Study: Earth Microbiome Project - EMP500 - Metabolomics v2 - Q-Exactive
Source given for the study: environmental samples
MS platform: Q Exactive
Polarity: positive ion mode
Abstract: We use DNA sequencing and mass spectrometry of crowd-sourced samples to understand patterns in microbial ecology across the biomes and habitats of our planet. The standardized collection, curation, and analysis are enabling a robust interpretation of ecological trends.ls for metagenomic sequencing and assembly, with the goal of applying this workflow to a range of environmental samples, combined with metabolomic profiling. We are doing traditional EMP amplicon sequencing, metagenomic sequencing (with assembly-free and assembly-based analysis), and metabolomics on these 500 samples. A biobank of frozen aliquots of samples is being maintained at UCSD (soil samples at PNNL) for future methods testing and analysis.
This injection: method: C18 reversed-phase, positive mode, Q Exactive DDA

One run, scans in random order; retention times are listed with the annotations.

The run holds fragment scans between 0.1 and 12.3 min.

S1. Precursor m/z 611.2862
611.287 / 100 = C35H39N4O6+ precursor
567.296 / 34 = C34H39N4O4+
538.263 / 24
465.227 / 20 = C28H33O6+
421.239 / 12
451.214 / 9 = C28H27N4O2+
565.281 / 9 = C34H37N4O4+
493.260 / 8
494.268 / 8
537.248 / 8 = C32H33N4O4+
479.247 / 7 = C32H33NO3+•
551.264 / 6 = C33H35N4O4+
523.231 / 5
86.969 / 5
ID: Ion C35H39N4O6+, likely [M+H]+ of C35H38N4O6; structure open. Class: Tetrapyrroles and derivatives. tR 6.6 min.
Possible structures for C35H38N4O6 [M+H]+ (probability): CCC1=C(C)C2=NC1=CC1=NC(=C(CC(=O)OC)C3=NC(=CC4=NC(=C2)C(CC)=C4C)C(C)C3CCC(=O)O)C(C(=O)O)=C1C (in silico) 0.06 | CCC1c2cc3[nH]c4c(c3C)C(=O)C(C(=O)O)c4c3nc(cc4[nH]c(cc(n2)C1C)c(C(C)=O)c4C)C(C)C3CCC(=O)OC 0.06 | none of these 0.88

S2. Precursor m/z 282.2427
114.128 / 100 = C7H16N+
282.243 / 95 = C17H32NO2+ precursor
222.221 / 39 = C15H28N+
112.112 / 38 = C7H14N+
95.086 / 31 = C7H11+
60.045 / 30 = C2H6NO+
139.112 / 28 = C9H15O+
223.206 / 22 = C15H27O+
69.070 / 19 = C5H9+
141.127 / 18 = C9H17O+
156.138 / 17 = C9H18NO+
154.123 / 16 = C9H16NO+
55.018 / 14 = C3H3O+
81.070 / 13 = C6H9+
85.101 / 12 = C6H13+
113.096 / 11 = C7H13O+
79.055 / 10 = C6H7+
121.102 / 9 = C9H13+
55.055 / 8 = C4H7+
67.055 / 8 = C5H7+
93.070 / 8 = C7H9+
240.232 / 8 = C15H30NO+
128.143 / 7 = C8H18N+
123.117 / 7 = C9H15+
83.086 / 7 = C6H11+
107.085 / 7 = C8H11+
135.117 / 6 = C10H15+
57.070 / 6 = C4H9+
ID: Ion formula C17H32NO2+; adduct and structure open. tR 6.6 min.

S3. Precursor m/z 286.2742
62.061 / 100 = C2H8NO+
286.274 / 14 = C17H36NO2+ precursor
269.246 / 14
57.070 / 9 = C4H9+
201.067 / 7
167.827 / 5
ID: Fragments are those of a N-acylethanolamine. Mass fits NAE 15:0, C17H35NO2, as [M+H]+. tR 6.8 min.

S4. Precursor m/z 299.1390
243.077 / 100 = C13H11N2O3+
299.139 / 77 = C17H19N2O3+ precursor
271.144 / 16 = C16H19N2O2+
228.053 / 14 = C12H8N2O3+•
215.082 / 14 = C12H11N2O2+
125.958 / 3
ID: Ion C17H19N2O3+, likely [M+H]+ of C17H18N2O3; structure open. tR 3.1 min.

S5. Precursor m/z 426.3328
154.159 / 100 = C10H20N+
168.175 / 67 = C11H22N+
267.243 / 62 = C16H31N2O+
295.238 / 22 = C17H31N2O2+
327.264 / 9 = C18H35N2O3+
267.325 / 5
301.717 / 5
219.204 / 4
73.925 / 4
219.183 / 4
58.899 / 4
ID: Ion formula C23H44N3O4+; adduct and structure open. tR 5.4 min.

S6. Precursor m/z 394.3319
394.332 / 100 = C24H44NO3+ precursor
98.097 / 25 = C6H12N+
174.149 / 21 = C9H20NO2+
376.322 / 19 = C24H42NO2+
156.139 / 16 = C9H18NO+
116.107 / 10 = C6H14NO+
366.344 / 5
291.085 / 5
388.838 / 4
55.893 / 4
53.059 / 4
ID: Ion C24H44NO3+, likely [M+H]+ of C24H43NO3; structure open. tR 5.8 min.

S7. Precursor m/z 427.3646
427.365 / 100 = C23H47N4O3+ precursor
170.154 / 16 = C10H20NO+
152.144 / 15 = C10H18N+
322.275 / 13 = C20H36NO2+
212.176 / 11 = C11H22N3O+
340.285 / 9 = C20H38NO3+
153.128 / 7 = C10H17O+
364.297 / 6 = C21H38N3O2+
339.301 / 6 = C20H39N2O2+
410.338 / 3 = C23H44N3O3+
321.291 / 2 = C20H37N2O+
135.117 / 2 = C10H15+
347.270 / 2
304.263 / 2 = C20H34NO+
71.061 / 1 = C3H7N2+
69.070 / 1 = C5H9+
97.065 / 1 = C6H9O+
140.143 / 1 = C9H18N+
195.149 / 1 = C11H19N2O+
266.224 / 1 = C15H28N3O+
194.165 / 1 = C11H20N3+
107.086 / 1 = C8H11+
346.287 / 1 = C21H36N3O+
110.096 / 1 = C7H12N+
124.112 / 1 = C8H14N+
88.087 / 1 = C3H10N3+
111.080 / 1 = C7H11O+
130.059 / 1
ID: Ion formula probably C23H47N4O3+. tR 4.3 min.

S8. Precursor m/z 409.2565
409.255 / 100 = C21H38NaO6+ precursor
351.215 / 69 = C18H32NaO5+
391.244 / 59
255.157 / 17 = C12H24NaO4+
401.900 / 7
387.107 / 7
209.932 / 7
ID: Ion formula C21H38NaO6+; adduct and structure open. tR 5.0 min.
